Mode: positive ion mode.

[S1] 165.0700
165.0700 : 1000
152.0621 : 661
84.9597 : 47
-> Composition C13H9+; not identified further. Estimated probability 0.96. Retention 3.4 min.
Assigned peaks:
152.0621 C12H8+•
165.0700 C13H9+ precursor
Structure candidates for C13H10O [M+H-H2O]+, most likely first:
Benzophenone, O=C(c1ccccc1)c1ccccc1: 0.22
Xanthene, c1ccc2c(c1)Cc1ccccc1O2: 0.05
Fluorenol, OC1c2ccccc2-c2ccccc21: 0.05
2-[(E)-non-1-en-3,5,7-triynyl]-2,3-dihydrofuran, CC#CC#CC#CC=CC1CC=CO1: 0.04
other: 0.64

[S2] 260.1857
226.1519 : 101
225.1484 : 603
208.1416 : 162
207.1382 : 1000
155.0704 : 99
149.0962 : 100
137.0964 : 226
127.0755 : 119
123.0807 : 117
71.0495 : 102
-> Ion C13H26NO4+, likely [M+NH4]+ of C13H22O4; structure open. Estimated probability 0.96. Retention 3.0 min.
Assigned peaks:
71.0495 C4H7O+ (loss of C9H19NO3)
123.0807 C8H11O+ (loss of C5H15NO3)
127.0755 C7H11O2+ (loss of C6H15NO2)
137.0964 C9H13O+ (loss of C4H13NO3)
149.0962 C10H13O+ (loss of C3H13NO3)
207.1382 C13H19O2+ (loss of 2 H2O + NH3)
225.1484 C13H21O3+ (loss of H2O + NH3)

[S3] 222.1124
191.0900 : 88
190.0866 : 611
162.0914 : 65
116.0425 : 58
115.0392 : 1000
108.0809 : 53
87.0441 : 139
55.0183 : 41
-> Ion C12H16NO3+, likely [M+H]+ of C12H15NO3; structure open. Estimated probability 0.97. Retention 3.2 min.
Assigned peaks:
55.0183 C3H3O+ (loss of C9H13NO2)
87.0441 C4H7O2+ (loss of C8H9NO)
108.0809 C7H10N+ (loss of C5H6O3)
115.0392 C5H7O3+ (loss of C7H9N)
162.0914 C10H12NO+ (loss of C2H4O2)
190.0866 C11H12NO2+ (loss of CH4O)

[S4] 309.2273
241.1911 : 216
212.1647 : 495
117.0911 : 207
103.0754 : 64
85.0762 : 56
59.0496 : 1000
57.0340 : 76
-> Ion C15H33O6+, likely [M+H]+ of C15H32O6; structure open. Class: Organooxygen compounds. Estimated probability 0.92. Retention 3.1 min.
Assigned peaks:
57.0340 C3H5O+
59.0496 C3H7O+
103.0754 C5H11O2+
117.0911 C6H13O2+ (loss of C9H20O4)
Structure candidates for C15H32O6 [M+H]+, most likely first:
PPG (5), CC(O)COC(C)COC(C)COC(C)COC(C)CO: 0.28
CC(O)COCC(C)OC(C)COCC(C)OC(C)CO: 0.08
CC(O)COC(C)COCC(C)OCC(C)OCC(C)O: 0.04
OCCCOCCCOCCCOCCCOCCCO: 0.03
other: 0.57

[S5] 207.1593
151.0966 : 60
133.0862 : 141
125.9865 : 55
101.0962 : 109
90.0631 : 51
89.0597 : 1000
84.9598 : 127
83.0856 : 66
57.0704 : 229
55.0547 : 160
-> Composition C10H23O4+; not identified further. Class: Organooxygen compounds. Estimated probability 1.00. Retention 3.0 min.
Assigned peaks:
55.0547 C4H7+ (loss of C6H16O4)
57.0704 C4H9+ (loss of C6H14O4)
83.0856 C6H11+ (loss of C4H12O4)
89.0597 C4H9O2+ (loss of C6H14O2)
101.0962 C6H13O+ (loss of C4H10O3)
133.0862 C6H13O3+ (loss of C4H10O)
151.0966 C6H15O4+ (loss of C4H8)

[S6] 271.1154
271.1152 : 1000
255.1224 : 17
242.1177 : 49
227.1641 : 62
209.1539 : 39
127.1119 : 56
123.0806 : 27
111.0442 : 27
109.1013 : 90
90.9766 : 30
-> Ion C11H20NaO6+, likely [M+Na]+ of C11H20O6; structure open. Another ion of the same compound would help confirm this. Estimated probability 0.93. Retention 2.8 min.
Assigned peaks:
109.1013 C8H13+ (loss of C3H7NaO6)
111.0442 C6H7O2+ (loss of C5H13NaO4)
123.0806 C8H11O+ (loss of C3H9NaO5)
127.1119 C8H15O+ (loss of C3H5NaO5)
271.1152 C11H20NaO6+ precursor

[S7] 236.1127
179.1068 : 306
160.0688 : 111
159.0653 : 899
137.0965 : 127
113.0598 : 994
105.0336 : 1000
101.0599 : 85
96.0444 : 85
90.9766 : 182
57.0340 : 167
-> Ion C9H18NO6+, likely [M+NH4]+ of C9H14O6; structure open. Estimated probability 0.99. Retention 3.1 min.
Assigned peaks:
57.0340 C3H5O+ (loss of C6H13NO5)
101.0599 C5H9O2+ (loss of C4H9NO4)
105.0336 C7H5O+ (loss of C2H13NO5)
113.0598 C6H9O2+ (loss of C3H9NO4)
159.0653 C7H11O4+ (loss of C2H7NO2)
Structure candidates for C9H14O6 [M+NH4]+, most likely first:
triacetin, CC(=O)OCC(COC(C)=O)OC(C)=O: 0.13
1,1-diacetyloxypropan-2-yl acetate, CC(=O)OC(C)C(OC(C)=O)OC(C)=O: 0.12
other: 0.75

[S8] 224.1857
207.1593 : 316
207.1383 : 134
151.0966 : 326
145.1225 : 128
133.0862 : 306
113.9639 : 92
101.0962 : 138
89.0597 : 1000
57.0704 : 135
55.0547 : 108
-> Best structure, with high confidence: Triethylene glycol monobutyl ether, CCCCOCCOCCOCCO (C10H22O4, [M+NH4]+). Class: Organooxygen compounds. Estimated probability 0.96. Retention 3.1 min.
Assigned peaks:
55.0547 C4H7+ (loss of C6H19NO4)
57.0704 C4H9+ (*CCCC)
89.0597 C4H9O2+ (*CCOCCO)
101.0962 C6H13O+ (*CCOCCCC)
145.1225 C8H17O2+ (*CCOCCOCCCC)
151.0966 C6H15O4+ (*OCCOCCOCCO)
207.1593 C10H23O4+ (loss of NH3)
Structure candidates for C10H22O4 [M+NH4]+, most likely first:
Triethylene glycol monobutyl ether, CCCCOCCOCCOCCO: 0.96
other: 0.04

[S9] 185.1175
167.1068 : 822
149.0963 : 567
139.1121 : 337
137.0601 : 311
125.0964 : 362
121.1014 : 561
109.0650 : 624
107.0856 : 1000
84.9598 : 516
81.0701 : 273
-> Ion C10H17O3+, likely [M+H]+ of C10H16O3; structure open. Estimated probability 0.89. Retention 2.7 min.
Assigned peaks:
81.0701 C6H9+ (loss of C4H8O3)
107.0856 C8H11+ (loss of C2H6O3)
109.0650 C7H9O+ (loss of C3H8O2)
121.1014 C9H13+ (loss of CH2O2 + H2O)
125.0964 C8H13O+ (loss of C2H4O2)
137.0601 C8H9O2+ (loss of C2H8O)
139.1121 C9H15O+ (loss of CH2O2)
149.0963 C10H13O+ (loss of 2 H2O)
167.1068 C10H15O2+ (loss of H2O)
Structure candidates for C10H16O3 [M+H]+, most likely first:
3-isopropenyl-6-oxoheptanoic acid, C=C(C)C(CCC(C)=O)CC(=O)O: 0.16
CC(=O)CCCCC1CCC(=O)O1 (in silico): 0.08
other: 0.76

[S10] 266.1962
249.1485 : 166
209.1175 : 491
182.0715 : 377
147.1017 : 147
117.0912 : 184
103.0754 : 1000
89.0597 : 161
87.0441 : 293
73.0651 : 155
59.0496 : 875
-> Ion C12H28NO5+, likely [M+NH4]+ of C12H24O5; structure open. Estimated probability 0.97. Retention 3.0 min.
Assigned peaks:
59.0496 C3H7O+
73.0651 C4H9O+ (loss of C8H19NO4)
87.0441 C4H7O2+ (loss of C8H21NO3)
89.0597 C4H9O2+ (loss of C8H19NO3)
103.0754 C5H11O2+ (loss of C7H17NO3)
117.0912 C6H13O2+ (loss of C6H15NO3)
147.1017 C7H15O3+ (loss of C5H13NO2)

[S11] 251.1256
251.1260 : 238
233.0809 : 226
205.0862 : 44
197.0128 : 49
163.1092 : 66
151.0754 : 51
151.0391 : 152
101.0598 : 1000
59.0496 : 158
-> Ion C12H20NaO4+, likely [M+Na]+ of C12H20O4; structure open. Another ion of the same compound would help confirm this. Estimated probability 0.90. Retention 3.0 min.
Assigned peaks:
59.0496 C3H7O+ (loss of C9H13NaO3)
101.0598 C5H9O2+ (loss of C7H11NaO2)
151.0754 C9H11O2+ (loss of C3H9NaO2)
163.1092 C9H16NaO+ (loss of C3H4O3)
251.1260 C12H20NaO4+ precursor

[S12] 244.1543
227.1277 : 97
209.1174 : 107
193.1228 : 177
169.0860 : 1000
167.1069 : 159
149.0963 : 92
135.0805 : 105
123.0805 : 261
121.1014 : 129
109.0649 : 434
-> Composition C12H22NO4+; not identified further. Estimated probability 1.00. Retention 3.0 min.
Assigned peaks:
109.0649 C7H9O+ (loss of C5H13NO3)
121.1014 C9H13+ (loss of C3H9NO4)
123.0805 C8H11O+ (loss of C4H11NO3)
135.0805 C9H11O+ (loss of C3H11NO3)
149.0963 C10H13O+ (loss of C2H9NO3)
167.1069 C10H15O2+ (loss of C2H7NO2)
169.0860 C9H13O3+ (loss of C3H9NO)
209.1174 C12H17O3+ (loss of H2O + NH3)
227.1277 C12H19O4+ (loss of NH3)

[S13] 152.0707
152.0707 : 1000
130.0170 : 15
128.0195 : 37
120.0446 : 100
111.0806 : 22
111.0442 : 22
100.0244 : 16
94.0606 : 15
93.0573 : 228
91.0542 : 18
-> Ion C8H10NO2+, likely [M+H]+ of C8H9NO2; structure open. Estimated probability 0.96. Retention 2.7 min.
Assigned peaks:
91.0542 C7H7+ (loss of CH3NO2)
93.0573 C6H7N+•
111.0442 C6H7O2+ (loss of C2H3N)
120.0446 C7H6NO+ (loss of CH4O)
152.0707 C8H10NO2+ precursor
Structure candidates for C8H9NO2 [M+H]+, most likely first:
Methyl 3-aminobenzoate, COC(=O)c1cccc(N)c1: 0.16
Methyl 4-aminobenzoate, COC(=O)c1ccc(N)cc1: 0.06
other: 0.78

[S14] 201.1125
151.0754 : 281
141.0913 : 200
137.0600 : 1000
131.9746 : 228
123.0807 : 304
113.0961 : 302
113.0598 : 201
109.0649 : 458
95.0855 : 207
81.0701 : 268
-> Composition C10H17O4+; not identified further. Estimated probability 1.00. Retention 3.3 min.
Assigned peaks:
81.0701 C6H9+ (loss of C4H8O4)
95.0855 C7H11+ (loss of C3H6O4)
109.0649 C7H9O+ (loss of C3H8O3)
113.0598 C6H9O2+ (loss of C4H8O2)
113.0961 C7H13O+ (loss of C3H4O3)
123.0807 C8H11O+ (loss of C2H6O3)
137.0600 C8H9O2+ (loss of C2H8O2)
141.0913 C8H13O2+ (loss of C2H4O2)
151.0754 C9H11O2+ (loss of CH6O2)

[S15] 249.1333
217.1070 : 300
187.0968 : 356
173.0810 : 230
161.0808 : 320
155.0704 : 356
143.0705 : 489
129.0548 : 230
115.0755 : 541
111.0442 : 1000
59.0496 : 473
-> Ion C11H21O6+, likely [M+H]+ of C11H20O6; structure open. Estimated probability 0.97. Retention 2.9 min.
Assigned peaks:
59.0496 C3H7O+ (loss of C8H14O5)
111.0442 C6H7O2+ (loss of C5H14O4)
115.0755 C6H11O2+ (loss of C5H10O4)
129.0548 C6H9O3+ (loss of C5H12O3)
143.0705 C7H11O3+ (loss of C4H10O3)
155.0704 C8H11O3+ (loss of C3H10O3)
161.0808 C7H13O4+ (loss of C4H8O2)
173.0810 C8H13O4+ (loss of C3H8O2)
187.0968 C9H15O4+ (loss of C2H6O2)
217.1070 C10H17O5+ (loss of CH4O)
Structure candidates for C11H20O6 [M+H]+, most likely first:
6-O-[2-(2-hydroxyethoxy)ethyl] 1-O-methyl hexanedioate, COC(=O)CCCCC(=O)OCCOCCO (in silico): 0.13
O=C(O)CCCCCC(=O)OCCOCCO (in silico): 0.04
other: 0.83

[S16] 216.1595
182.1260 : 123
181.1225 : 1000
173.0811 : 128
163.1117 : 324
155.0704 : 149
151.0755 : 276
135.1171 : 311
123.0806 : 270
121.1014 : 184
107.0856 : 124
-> Ion C11H22NO3+, likely [M+NH4]+ of C11H18O3; structure open. Estimated probability 1.00. Retention 3.2 min.
Assigned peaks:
107.0856 C8H11+ (loss of C3H11NO3)
121.1014 C9H13+ (loss of C2H9NO3)
123.0806 C8H11O+ (loss of C3H11NO2)
135.1171 C10H15+ (loss of CH7NO3)
163.1117 C11H15O+ (loss of 2 H2O + NH3)
181.1225 C11H17O2+ (loss of H2O + NH3)

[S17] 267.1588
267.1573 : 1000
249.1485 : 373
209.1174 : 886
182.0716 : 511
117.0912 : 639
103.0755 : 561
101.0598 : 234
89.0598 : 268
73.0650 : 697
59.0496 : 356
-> Unassigned. Retention 3.1 min.

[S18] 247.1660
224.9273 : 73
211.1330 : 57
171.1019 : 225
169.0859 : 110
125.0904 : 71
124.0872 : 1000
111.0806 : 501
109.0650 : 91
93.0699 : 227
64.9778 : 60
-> Unknown. Retention 3.1 min.

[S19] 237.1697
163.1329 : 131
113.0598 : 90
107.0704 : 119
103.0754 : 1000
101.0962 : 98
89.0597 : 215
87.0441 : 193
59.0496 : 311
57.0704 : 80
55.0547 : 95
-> Ion C11H25O5+, likely [M+H]+ of C11H24O5; structure open. Estimated probability 0.97. Retention 3.2 min.
Assigned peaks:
55.0547 C4H7+ (loss of C7H18O5)
57.0704 C4H9+ (loss of C7H16O5)
59.0496 C3H7O+ (loss of C8H18O4)
87.0441 C4H7O2+ (loss of C7H18O3)
89.0597 C4H9O2+ (loss of C7H16O3)
101.0962 C6H13O+ (loss of C5H12O4)
103.0754 C5H11O2+ (loss of C6H14O3)
107.0704 C4H11O3+ (loss of C7H14O2)
113.0598 C6H9O2+ (loss of C5H16O3)
163.1329 C8H19O3+ (loss of C3H6O2)

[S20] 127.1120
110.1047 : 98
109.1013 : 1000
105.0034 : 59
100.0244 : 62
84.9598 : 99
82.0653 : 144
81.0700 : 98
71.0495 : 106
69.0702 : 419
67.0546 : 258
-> Composition C8H15O+; not identified further. Estimated probability 1.00. Retention 2.8 min.
Assigned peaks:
67.0546 C5H7+ (loss of C3H8O)
69.0702 C5H9+ (loss of C3H6O)
71.0495 C4H7O+ (loss of C4H8)
81.0700 C6H9+ (loss of C2H6O)
109.1013 C8H13+ (loss of H2O)
Structure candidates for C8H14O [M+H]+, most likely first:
sulcatone, CC(=O)CCC=C(C)C: 0.17
5-Octen-2-one, CCC=CCCC(C)=O: 0.05
5-Methyl-5-hepten-2-one, CC=C(C)CCC(C)=O: 0.05
other: 0.73

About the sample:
Run details: blank or medium control
MassIVE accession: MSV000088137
